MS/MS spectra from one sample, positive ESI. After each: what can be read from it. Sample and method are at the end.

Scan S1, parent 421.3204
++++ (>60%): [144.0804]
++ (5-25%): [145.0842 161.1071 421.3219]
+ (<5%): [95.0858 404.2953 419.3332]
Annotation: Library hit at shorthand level: FA 18:3 amide of tryptamine | C28H40N2O | [M+H]+. Class: N-acyl amide. Retention 14.3 min.
Annotated peaks: 421.3219 = precursor; 404.2953 = C28H38NO+ (loss of NH3); 161.1071 = C10H13N2+; 144.0804 = C10H10N+; 95.0858 = C7H11+

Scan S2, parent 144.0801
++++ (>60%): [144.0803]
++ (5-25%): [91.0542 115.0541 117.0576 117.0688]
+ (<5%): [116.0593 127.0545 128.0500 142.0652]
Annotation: Composition C10H10N+; not identified further. Class: Indoles and derivatives. Possibly an in-source product of S1. Retention 14.4 min.
Annotated peaks: 144.0803 = precursor; 128.0500 = C9H6N+ (loss of CH4); 127.0545 = C10H7+ (loss of NH3); 117.0688 = C9H9+ (loss of HCN); 117.0576 = C8H7N+•; 115.0541 = C9H7+ (loss of CH3N); 91.0542 = C7H7+ (loss of C3H3N)

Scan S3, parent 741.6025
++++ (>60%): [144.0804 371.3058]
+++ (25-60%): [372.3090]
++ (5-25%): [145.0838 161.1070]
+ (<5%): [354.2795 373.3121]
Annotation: Composition C48H77N4O2+; not identified further. Retention 14.4 min.
Annotated peaks: 371.3058 = C24H39N2O+; 354.2795 = C24H36NO+; 161.1070 = C10H13N2+; 144.0804 = C10H10N+

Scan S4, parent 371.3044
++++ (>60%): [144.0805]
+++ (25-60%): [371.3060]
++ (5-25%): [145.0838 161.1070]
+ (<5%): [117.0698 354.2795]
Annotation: Neutral formula C24H38N2O ([M+H]+); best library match tryptamine-C14:0, SMILES CCCCCCCCCCCCCC(=O)NCCc1c[nH]c2ccccc12. Chain isomers are possible. Retention 14.4 min.
Annotated peaks: 371.3060 = precursor; 354.2795 = C24H36NO+ (loss of NH3); 161.1070 = C10H13N2+; 144.0805 = C10H10N+; 117.0698 = C9H9+

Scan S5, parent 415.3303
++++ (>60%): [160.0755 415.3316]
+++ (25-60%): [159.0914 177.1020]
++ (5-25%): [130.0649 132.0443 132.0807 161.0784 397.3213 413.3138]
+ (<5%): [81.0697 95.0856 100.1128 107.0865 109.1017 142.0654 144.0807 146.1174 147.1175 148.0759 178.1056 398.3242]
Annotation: C16 0 N-Acyl Serotonin, CCCCCCCCCCCCCCCC(=O)NCCc1c[nH]c2ccc(O)cc12 or a close isomer (C26H42N2O2, [M+H]+). Class: Indoles and derivatives. Retention 14.4 min.
Candidates for C26H42N2O2 [M+H]+, with the chance of each: C16 0 N-Acyl Serotonin, CCCCCCCCCCCCCCCC(=O)NCCc1c[nH]c2ccc(O)cc12: 0.38; N-[2-(1-hydroxyindol-3-yl)ethyl]hexadecanamide, CCCCCCCCCCCCCCCC(=O)NCCc1cn(O)c2ccccc12: 0.06; something else: 0.56
Annotated peaks: 415.3316 = precursor; 397.3213 = C26H41N2O+ (loss of H2O); 177.1020 = C10H13N2O+; 160.0755 = C10H10NO+; 159.0914 = C10H11N2+; 132.0807 = C9H10N+; 132.0443 = C8H6NO+; 130.0649 = C9H8N+; 95.0856 = C7H11+

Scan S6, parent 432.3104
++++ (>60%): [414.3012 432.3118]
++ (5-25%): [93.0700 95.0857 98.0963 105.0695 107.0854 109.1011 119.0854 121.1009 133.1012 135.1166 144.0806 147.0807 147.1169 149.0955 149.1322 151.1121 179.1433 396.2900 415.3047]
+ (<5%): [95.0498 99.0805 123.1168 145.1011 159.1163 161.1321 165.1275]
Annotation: Composition C26H42NO4+; not identified further. Retention 14.4 min.
Annotated peaks: 432.3118 = precursor; 414.3012 = C26H40NO3+ (loss of H2O); 396.2900 = C26H38NO2+ (loss of 2 H2O); 179.1433 = C12H19O+; 165.1275 = C11H17O+; 161.1321 = C12H17+; 159.1163 = C12H15+; 151.1121 = C10H15O+; 149.1322 = C11H17+; 149.0955 = C10H13O+; 147.1169 = C11H15+; 147.0807 = C10H11O+; 145.1011 = C11H13+; 144.0806 = C10H10N+; 135.1166 = C10H15+; 133.1012 = C10H13+; 123.1168 = C9H15+; 121.1009 = C9H13+; 119.0854 = C9H11+; 109.1011 = C8H13+; 107.0854 = C8H11+; 105.0695 = C8H9+; 99.0805 = C6H11O+; 98.0963 = C6H12N+; 95.0857 = C7H11+; 95.0498 = C6H7O+; 93.0700 = C7H9+

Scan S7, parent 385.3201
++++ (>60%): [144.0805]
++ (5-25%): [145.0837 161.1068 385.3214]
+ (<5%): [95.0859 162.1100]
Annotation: Likely formula C25H40N2O ([M+H]+, ion C25H41N2O+). Retention 14.4 min.
Candidates for C25H40N2O [M+H]+, with the chance of each: tryptamine-C15:0, CCCCCCCCCCCCCCC(=O)NCCc1c[nH]c2ccccc12: 0.30; something else: 0.70
Annotated peaks: 385.3214 = precursor; 161.1068 = C10H13N2+; 144.0805 = C10H10N+

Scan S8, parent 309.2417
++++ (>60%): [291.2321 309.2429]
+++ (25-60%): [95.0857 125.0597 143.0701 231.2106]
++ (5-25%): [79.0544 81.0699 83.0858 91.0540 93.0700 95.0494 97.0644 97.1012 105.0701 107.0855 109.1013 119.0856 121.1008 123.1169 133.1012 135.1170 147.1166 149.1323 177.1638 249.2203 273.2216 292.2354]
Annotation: Composition C19H33O3+; not identified further. Retention 14.5 min.
Annotated peaks: 309.2429 = precursor; 291.2321 = C19H31O2+ (loss of H2O); 273.2216 = C19H29O+ (loss of 2 H2O); 249.2203 = C17H29O+ (loss of C2H4O2); 231.2106 = C17H27+ (loss of C2H6O3); 177.1638 = C13H21+ (loss of C6H12O3); 149.1323 = C11H17+ (loss of C8H16O3); 147.1166 = C11H15+ (loss of C8H18O3); 143.0701 = C7H11O3+ (loss of C12H22); 135.1170 = C10H15+ (loss of C9H18O3); 133.1012 = C10H13+ (loss of C9H20O3); 125.0597 = C7H9O2+ (loss of C12H24O); 123.1169 = C9H15+ (loss of C10H18O3); 121.1008 = C9H13+ (loss of C10H20O3); 119.0856 = C9H11+ (loss of C10H22O3); 109.1013 = C8H13+; 107.0855 = C8H11+; 105.0701 = C8H9+; 97.1012 = C7H13+; 97.0644 = C6H9O+; 95.0857 = C7H11+; 95.0494 = C6H7O+; 93.0700 = C7H9+; 91.0540 = C7H7+; 83.0858 = C6H11+; 81.0699 = C6H9+; 79.0544 = C6H7+

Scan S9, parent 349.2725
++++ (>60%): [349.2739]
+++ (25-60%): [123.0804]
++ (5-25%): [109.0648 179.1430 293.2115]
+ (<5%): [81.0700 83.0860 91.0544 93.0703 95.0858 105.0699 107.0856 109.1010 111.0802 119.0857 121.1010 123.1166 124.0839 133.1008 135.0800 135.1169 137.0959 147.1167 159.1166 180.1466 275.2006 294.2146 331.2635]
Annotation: Likely formula C22H36O3 ([M+H]+, ion C22H37O3+). Retention 14.6 min.
Candidates for C22H36O3 [M+H]+, with the chance of each: 12,15-Epoxy-13,14-dimethyleicosa-10,12,14-trienoic acid, CCCCCc1oc(C=CCCCCCCCCC(=O)O)c(C)c1C: 0.34; something else: 0.66
Annotated peaks: 349.2739 = precursor; 293.2115 = C18H29O3+ (loss of C4H8); 179.1430 = C12H19O+ (loss of C10H18O2); 137.0959 = C9H13O+; 135.0800 = C9H11O+; 123.0804 = C8H11O+; 121.1010 = C9H13+; 119.0857 = C9H11+; 109.1010 = C8H13+; 109.0648 = C7H9O+; 107.0856 = C8H11+; 105.0699 = C8H9+; 95.0858 = C7H11+; 93.0703 = C7H9+; 81.0700 = C6H9+

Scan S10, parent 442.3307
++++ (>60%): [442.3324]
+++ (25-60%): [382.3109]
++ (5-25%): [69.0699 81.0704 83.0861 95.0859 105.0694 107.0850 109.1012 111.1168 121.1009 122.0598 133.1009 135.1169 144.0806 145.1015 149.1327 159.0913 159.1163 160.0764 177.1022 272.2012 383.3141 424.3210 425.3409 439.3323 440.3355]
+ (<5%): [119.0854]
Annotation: Ion formula probably C28H44NO3+. Retention 14.6 min.
Annotated peaks: 442.3324 = precursor; 424.3210 = C28H42NO2+ (loss of H2O); 382.3109 = C26H40NO+ (loss of C2H4O2); 272.2012 = C18H26NO+ (loss of C10H18O2); 160.0764 = C10H10NO+; 159.1163 = C12H15+; 149.1327 = C11H17+; 145.1015 = C11H13+; 144.0806 = C10H10N+; 135.1169 = C10H15+; 133.1009 = C10H13+; 122.0598 = C7H8NO+; 121.1009 = C9H13+; 119.0854 = C9H11+; 111.1168 = C8H15+; 109.1012 = C8H13+; 107.0850 = C8H11+; 105.0694 = C8H9+; 95.0859 = C7H11+; 83.0861 = C6H11+; 81.0704 = C6H9+; 69.0699 = C5H9+

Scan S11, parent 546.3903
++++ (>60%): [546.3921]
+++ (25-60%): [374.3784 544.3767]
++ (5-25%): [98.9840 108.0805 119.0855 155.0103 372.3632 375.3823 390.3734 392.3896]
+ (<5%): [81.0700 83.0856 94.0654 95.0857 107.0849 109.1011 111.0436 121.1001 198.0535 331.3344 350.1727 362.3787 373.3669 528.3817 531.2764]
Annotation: Formula only (level 4): C29H56NO6P, [M+H]+. Retention 14.7 min.
Annotated peaks: 546.3921 = precursor; 528.3817 = C29H55NO5P+ (loss of H2O); 392.3896 = C26H50NO+ (loss of C3H7O5P); 390.3734 = C26H48NO+ (loss of C3H9O5P); 374.3784 = C26H48N+ (loss of C3H9O6P); 372.3632 = C26H46N+ (loss of C3H11O6P); 362.3787 = C25H48N+ (loss of C4H9O6P); 350.1727 = C15H29NO6P+ (loss of C14H28); 331.3344 = C24H43+; 155.0103 = C3H8O5P+; 121.1001 = C9H13+; 119.0855 = C9H11+; 111.0436 = C6H7O2+; 109.1011 = C8H13+; 108.0805 = C7H10N+; 107.0849 = C8H11+; 98.9840 = H4O4P+; 95.0857 = C7H11+; 94.0654 = C6H8N+; 83.0856 = C6H11+; 81.0700 = C6H9+

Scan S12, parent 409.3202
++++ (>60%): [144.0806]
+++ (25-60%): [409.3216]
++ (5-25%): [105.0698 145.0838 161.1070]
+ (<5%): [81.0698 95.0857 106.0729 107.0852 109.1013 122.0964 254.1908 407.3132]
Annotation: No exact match. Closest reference: FA 18:1 amide of tryptamine ([M+H]+ 425.3526), shifted by -16.0313 (-CH4). (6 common, 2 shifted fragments) Likely C27H40N2O, observed as [M+H]+. Treat the relationship as a lead only. Retention 14.7 min.
Annotated peaks: 409.3216 = precursor; 161.1070 = C10H13N2+; 144.0806 = C10H10N+; 109.1013 = C8H13+; 107.0852 = C8H11+; 105.0698 = C8H9+; 95.0857 = C7H11+; 81.0698 = C6H9+

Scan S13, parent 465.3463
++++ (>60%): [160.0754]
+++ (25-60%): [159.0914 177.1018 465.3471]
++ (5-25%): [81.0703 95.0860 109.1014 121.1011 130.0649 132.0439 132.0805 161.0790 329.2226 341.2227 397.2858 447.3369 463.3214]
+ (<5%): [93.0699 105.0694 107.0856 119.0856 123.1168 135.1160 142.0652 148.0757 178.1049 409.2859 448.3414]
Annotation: Level 3: related to FA 20:1 amide of serotonin, with -H4 (-4.0313 Da). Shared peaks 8, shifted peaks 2. Formula C30H44N2O2, [M+H]+. The scaffold is a hypothesis. Retention 14.8 min.
Annotated peaks: 465.3471 = precursor; 447.3369 = C30H43N2O+ (loss of H2O); 177.1018 = C10H13N2O+; 160.0754 = C10H10NO+; 159.0914 = C10H11N2+; 132.0805 = C9H10N+; 132.0439 = C8H6NO+; 130.0649 = C9H8N+

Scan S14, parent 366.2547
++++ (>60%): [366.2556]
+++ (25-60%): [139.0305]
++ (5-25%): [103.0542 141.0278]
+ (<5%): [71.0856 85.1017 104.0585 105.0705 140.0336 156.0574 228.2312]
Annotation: Composition C22H37ClNO+; not identified further. Class: Benzene and substituted derivatives. Retention 14.8 min.
Annotated peaks: 366.2556 = precursor; 156.0574 = C8H11ClN+; 139.0305 = C8H8Cl+; 103.0542 = C8H7+; 85.1017 = C6H13+; 71.0856 = C5H11+

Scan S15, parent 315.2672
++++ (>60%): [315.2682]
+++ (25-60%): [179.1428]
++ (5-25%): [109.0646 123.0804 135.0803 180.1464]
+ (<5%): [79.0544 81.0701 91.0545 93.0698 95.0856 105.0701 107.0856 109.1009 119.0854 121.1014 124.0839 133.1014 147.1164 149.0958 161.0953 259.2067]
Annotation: Composition C22H35O+; not identified further. Retention 14.8 min.
Candidates for C22H34O [M+H]+, with the chance of each: CCCCCC1=CC2=C(C(C)C1)C1C=C(C)CCC1C(C)(C)O2: 0.11; CC(C)=CCCC(C)=CCC1CC(CC=C(C)C)C(C)=CC1=O: 0.11; something else: 0.78
Annotated peaks: 315.2682 = precursor; 259.2067 = C18H27O+ (loss of C4H8); 179.1428 = C12H19O+ (loss of C10H16); 149.0958 = C10H13O+ (loss of C12H22); 135.0803 = C9H11O+ (loss of C13H24); 123.0804 = C8H11O+ (loss of C14H24); 119.0854 = C9H11+ (loss of C13H24O); 109.0646 = C7H9O+; 107.0856 = C8H11+; 105.0701 = C8H9+; 95.0856 = C7H11+; 93.0698 = C7H9+; 91.0545 = C7H7+; 81.0701 = C6H9+

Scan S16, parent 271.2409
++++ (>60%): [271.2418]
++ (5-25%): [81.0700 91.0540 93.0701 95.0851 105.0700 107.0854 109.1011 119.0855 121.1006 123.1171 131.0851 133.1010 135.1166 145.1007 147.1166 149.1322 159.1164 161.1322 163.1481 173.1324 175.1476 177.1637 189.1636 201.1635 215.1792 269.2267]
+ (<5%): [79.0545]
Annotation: Composition C20H31+; not identified further. Retention 14.8 min.
Annotated peaks: 271.2418 = precursor; 215.1792 = C16H23+ (loss of C4H8); 201.1635 = C15H21+ (loss of C5H10); 189.1636 = C14H21+ (loss of C6H10); 177.1637 = C13H21+ (loss of C7H10); 175.1476 = C13H19+ (loss of C7H12); 173.1324 = C13H17+ (loss of C7H14); 163.1481 = C12H19+ (loss of C8H12); 161.1322 = C12H17+ (loss of C8H14); 159.1164 = C12H15+ (loss of C8H16); 149.1322 = C11H17+ (loss of C9H14); 147.1166 = C11H15+ (loss of C9H16); 145.1007 = C11H13+ (loss of C9H18); 135.1166 = C10H15+ (loss of C10H16); 133.1010 = C10H13+ (loss of C10H18); 131.0851 = C10H11+ (loss of C10H20); 123.1171 = C9H15+ (loss of C11H16); 121.1006 = C9H13+ (loss of C11H18); 119.0855 = C9H11+ (loss of C11H20); 109.1011 = C8H13+ (loss of C12H18); 107.0854 = C8H11+ (loss of C12H20); 105.0700 = C8H9+ (loss of C12H22); 95.0851 = C7H11+ (loss of C13H20); 93.0701 = C7H9+ (loss of C13H22); 91.0540 = C7H7+ (loss of C13H24); 81.0700 = C6H9+ (loss of C14H22); 79.0545 = C6H7+ (loss of C14H24)

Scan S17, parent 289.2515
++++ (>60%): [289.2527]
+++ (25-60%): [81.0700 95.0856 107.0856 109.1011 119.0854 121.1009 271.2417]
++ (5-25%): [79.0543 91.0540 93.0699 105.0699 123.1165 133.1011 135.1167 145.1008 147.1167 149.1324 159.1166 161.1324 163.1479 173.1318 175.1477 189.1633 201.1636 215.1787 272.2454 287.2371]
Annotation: Composition C20H33O+; not identified further. Retention 14.9 min.
Annotated peaks: 289.2527 = precursor; 271.2417 = C20H31+ (loss of H2O); 215.1787 = C16H23+ (loss of C4H10O); 201.1636 = C15H21+ (loss of C5H12O); 189.1633 = C14H21+ (loss of C6H12O); 175.1477 = C13H19+ (loss of C7H14O); 173.1318 = C13H17+ (loss of C7H16O); 163.1479 = C12H19+ (loss of C8H14O); 161.1324 = C12H17+ (loss of C8H16O); 159.1166 = C12H15+ (loss of C8H18O); 149.1324 = C11H17+ (loss of C9H16O); 147.1167 = C11H15+ (loss of C9H18O); 145.1008 = C11H13+ (loss of C9H20O); 135.1167 = C10H15+ (loss of C10H18O); 133.1011 = C10H13+ (loss of C10H20O); 123.1165 = C9H15+ (loss of C11H18O); 121.1009 = C9H13+ (loss of C11H20O); 119.0854 = C9H11+ (loss of C11H22O); 109.1011 = C8H13+ (loss of C12H20O); 107.0856 = C8H11+ (loss of C12H22O); 105.0699 = C8H9+ (loss of C12H24O); 95.0856 = C7H11+ (loss of C13H22O); 93.0699 = C7H9+ (loss of C13H24O); 91.0540 = C7H7+ (loss of C13H26O); 81.0700 = C6H9+; 79.0543 = C6H7+

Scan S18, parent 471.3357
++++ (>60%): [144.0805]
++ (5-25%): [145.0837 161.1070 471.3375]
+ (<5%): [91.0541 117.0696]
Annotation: Composition C32H43N2O+; not identified further. Class: Indoles and derivatives. Retention 14.9 min.
Annotated peaks: 471.3375 = precursor; 161.1070 = C10H13N2+; 144.0805 = C10H10N+

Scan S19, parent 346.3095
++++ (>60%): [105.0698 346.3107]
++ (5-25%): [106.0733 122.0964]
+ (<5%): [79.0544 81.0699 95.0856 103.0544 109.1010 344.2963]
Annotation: Likely formula C23H39NO ([M+H]+, ion C23H40NO+). Retention 14.9 min.
Candidates for C23H39NO [M+H]+, with the chance of each: N-(2-phenylethyl)pentadecanamide, CCCCCCCCCCCCCCC(=O)NCCc1ccccc1: 0.05; something else: 0.95
Annotated peaks: 346.3107 = precursor; 122.0964 = C8H12N+; 105.0698 = C8H9+; 103.0544 = C8H7+; 95.0856 = C7H11+

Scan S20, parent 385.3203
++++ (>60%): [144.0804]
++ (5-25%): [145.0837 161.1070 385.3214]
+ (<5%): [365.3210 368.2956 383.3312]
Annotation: Likely formula C25H40N2O ([M+H]+, ion C25H41N2O+). Class: Indoles and derivatives. Retention 15.0 min.
Candidates for C25H40N2O [M+H]+, with the chance of each: tryptamine-C15:0, CCCCCCCCCCCCCCC(=O)NCCc1c[nH]c2ccccc12: 0.30; something else: 0.70
Annotated peaks: 385.3214 = precursor; 161.1070 = C10H13N2+; 144.0804 = C10H10N+

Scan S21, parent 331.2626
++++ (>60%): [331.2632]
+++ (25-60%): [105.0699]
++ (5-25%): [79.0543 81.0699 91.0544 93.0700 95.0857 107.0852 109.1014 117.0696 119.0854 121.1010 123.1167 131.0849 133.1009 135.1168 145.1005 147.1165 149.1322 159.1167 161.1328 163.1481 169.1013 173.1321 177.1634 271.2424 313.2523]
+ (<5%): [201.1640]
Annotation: Composition C22H35O2+; not identified further. Retention 15.0 min.
Annotated peaks: 331.2632 = precursor; 313.2523 = C22H33O+ (loss of H2O); 271.2424 = C20H31+ (loss of C2H4O2); 201.1640 = C15H21+ (loss of C7H14O2); 177.1634 = C13H21+ (loss of C9H14O2); 173.1321 = C13H17+ (loss of C9H18O2); 169.1013 = C13H13+ (loss of C9H22O2); 163.1481 = C12H19+ (loss of C10H16O2); 161.1328 = C12H17+ (loss of C10H18O2); 159.1167 = C12H15+ (loss of C10H20O2); 149.1322 = C11H17+ (loss of C11H18O2); 147.1165 = C11H15+ (loss of C11H20O2); 145.1005 = C11H13+ (loss of C11H22O2); 135.1168 = C10H15+ (loss of C12H20O2); 133.1009 = C10H13+ (loss of C12H22O2); 131.0849 = C10H11+; 123.1167 = C9H15+; 121.1010 = C9H13+; 119.0854 = C9H11+; 117.0696 = C9H9+; 109.1014 = C8H13+; 107.0852 = C8H11+; 105.0699 = C8H9+; 95.0857 = C7H11+; 93.0700 = C7H9+; 91.0544 = C7H7+; 81.0699 = C6H9+; 79.0543 = C6H7+

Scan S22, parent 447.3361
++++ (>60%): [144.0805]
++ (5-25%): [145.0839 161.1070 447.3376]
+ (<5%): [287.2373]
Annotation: Likely formula C30H42N2O ([M+H]+, ion C30H43N2O+). Class: Indoles and derivatives. Retention 15.0 min.
Annotated peaks: 161.1070 = C10H13N2+; 144.0805 = C10H10N+

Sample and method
Sample origin: Callyspongia (sponge)
Study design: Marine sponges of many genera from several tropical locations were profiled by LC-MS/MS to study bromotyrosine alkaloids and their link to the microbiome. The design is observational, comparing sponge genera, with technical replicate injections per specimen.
Run details: setting: Solomon Islands; extract: dichloromethane-methanol (1:1); material: frozen sponge tissue; method: C18 reversed phase, positive ESI, Bruker ImpactII Qq-TOF
Data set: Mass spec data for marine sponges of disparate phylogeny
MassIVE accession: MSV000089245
